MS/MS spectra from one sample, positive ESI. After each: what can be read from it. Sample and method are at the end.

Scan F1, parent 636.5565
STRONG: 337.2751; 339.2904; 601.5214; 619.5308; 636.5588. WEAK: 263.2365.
The ion is C39H74NO5+. Likely class: Glycerolipids. Estimated probability 1.00. Eluted at 457 s.
Assigned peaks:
  m/z 339.2904 C21H39O3+
  m/z 601.5214 C39H69O4+
  m/z 619.5308 C39H71O5+
  m/z 636.5588 C39H74NO5+ precursor

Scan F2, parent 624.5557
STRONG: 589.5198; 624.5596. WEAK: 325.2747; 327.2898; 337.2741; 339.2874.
Tentative composition C38H74NO5+. Eluted at 473 s.
Assigned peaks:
  m/z 327.2898 C20H39O3+
  m/z 337.2741 C21H37O3+
  m/z 339.2874 C21H39O3+
  m/z 589.5198 C38H69O4+
  m/z 624.5596 C38H74NO5+ precursor

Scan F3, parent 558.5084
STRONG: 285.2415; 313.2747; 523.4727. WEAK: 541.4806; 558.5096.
Tentative composition C33H68NO5+. Eluted at 441 s.
Assigned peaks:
  m/z 285.2415 C17H33O3+
  m/z 313.2747 C19H37O3+
  m/z 523.4727 C33H63O4+
  m/z 558.5096 C33H68NO5+ precursor

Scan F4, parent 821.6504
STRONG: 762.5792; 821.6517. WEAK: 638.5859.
Likely formula C46H91N2O6P ([M+Na]+, ion C46H91N2NaO6P+). Likely class: Sphingolipids. Estimated probability 0.98. Eluted at 446 s.
Assigned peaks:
  m/z 762.5792 C43H82NNaO6P+
  m/z 821.6517 C46H91N2NaO6P+ precursor

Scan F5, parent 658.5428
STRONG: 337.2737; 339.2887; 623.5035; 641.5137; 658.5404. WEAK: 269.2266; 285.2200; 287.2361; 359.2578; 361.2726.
Level 3: DG 38:6 | C41H68O5 | [M+NH4]+. Eluted at 437 s.
Assigned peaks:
  m/z 269.2266 C20H29+
  m/z 285.2200 C20H29O+
  m/z 287.2361 C20H31O+
  m/z 337.2737 C21H37O3+
  m/z 339.2887 C21H39O3+
  m/z 359.2578 C23H35O3+
  m/z 361.2726 C23H37O3+
  m/z 623.5035 C41H67O4+
  m/z 641.5137 C41H69O5+
  m/z 658.5404 C41H72NO5+ precursor

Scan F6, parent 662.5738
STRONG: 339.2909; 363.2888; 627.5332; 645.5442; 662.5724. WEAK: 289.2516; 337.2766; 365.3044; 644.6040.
The ion is C41H76NO5+. Estimated probability 0.99. Eluted at 470 s.
Assigned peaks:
  m/z 289.2516 C20H33O+
  m/z 363.2888 C23H39O3+
  m/z 365.3044 C23H41O3+
  m/z 627.5332 C41H71O4+
  m/z 645.5442 C41H73O5+
  m/z 662.5724 C41H76NO5+ precursor

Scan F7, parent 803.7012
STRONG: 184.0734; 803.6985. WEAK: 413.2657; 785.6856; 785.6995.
Fragments are those of a sphingomyelin. Mass fits SM 41:0;O2, C46H95N2O6P, as [M+H]+. Only the total of carbons and double bonds is known. Eluted at 486 s.
Assigned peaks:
  m/z 184.0734 C5H15NO4P+
  m/z 803.6985 C46H96N2O6P+ precursor

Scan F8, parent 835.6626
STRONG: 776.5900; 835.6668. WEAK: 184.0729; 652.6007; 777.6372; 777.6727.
[M+Na]+ of SM 42:2;O2, C47H93N2O6P. Estimated probability 0.95. Eluted at 448 s.
Assigned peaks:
  m/z 776.5900 C44H84NNaO6P+
  m/z 835.6668 C47H93N2NaO6P+ precursor

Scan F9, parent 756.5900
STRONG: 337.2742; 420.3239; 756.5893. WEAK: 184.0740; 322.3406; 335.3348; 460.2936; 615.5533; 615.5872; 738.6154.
The ion is C43H83NO7P+. Estimated probability 1.00. Eluted at 470 s.
Assigned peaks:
  m/z 184.0740 C5H15NO4P+
  m/z 337.2742 C21H37O3+
  m/z 420.3239 C22H47NO4P+
  m/z 756.5893 C43H83NO7P+ precursor

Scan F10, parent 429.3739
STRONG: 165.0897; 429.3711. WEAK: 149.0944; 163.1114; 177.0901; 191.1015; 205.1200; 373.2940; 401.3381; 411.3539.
The ion is C29H49O2+. Estimated probability 0.91. Eluted at 477 s.
Assigned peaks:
  m/z 163.1114 C11H15O+
  m/z 165.0897 C10H13O2+
  m/z 177.0901 C11H13O2+
  m/z 401.3381 C27H45O2+
  m/z 429.3711 C29H49O2+ precursor

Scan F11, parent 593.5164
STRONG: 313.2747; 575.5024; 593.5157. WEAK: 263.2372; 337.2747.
Likely formula C37H68O5 ([M+H]+, ion C37H69O5+). Likely class: Glycerolipids. Estimated probability 0.99. Eluted at 459 s.
Assigned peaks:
  m/z 313.2747 C19H37O3+
  m/z 337.2747 C21H37O3+
  m/z 575.5024 C37H67O4+
  m/z 593.5157 C37H69O5+ precursor

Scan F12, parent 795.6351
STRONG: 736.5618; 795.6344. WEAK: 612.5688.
Likely formula C44H89N2O6P ([M+Na]+, ion C44H89N2NaO6P+). Estimated probability 0.95. Eluted at 446 s.
Assigned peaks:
  m/z 736.5618 C41H80NNaO6P+
  m/z 795.6344 C44H89N2NaO6P+ precursor

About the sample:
Sample metadata: method: QTOF positive mode; run type: pooled QC
Title: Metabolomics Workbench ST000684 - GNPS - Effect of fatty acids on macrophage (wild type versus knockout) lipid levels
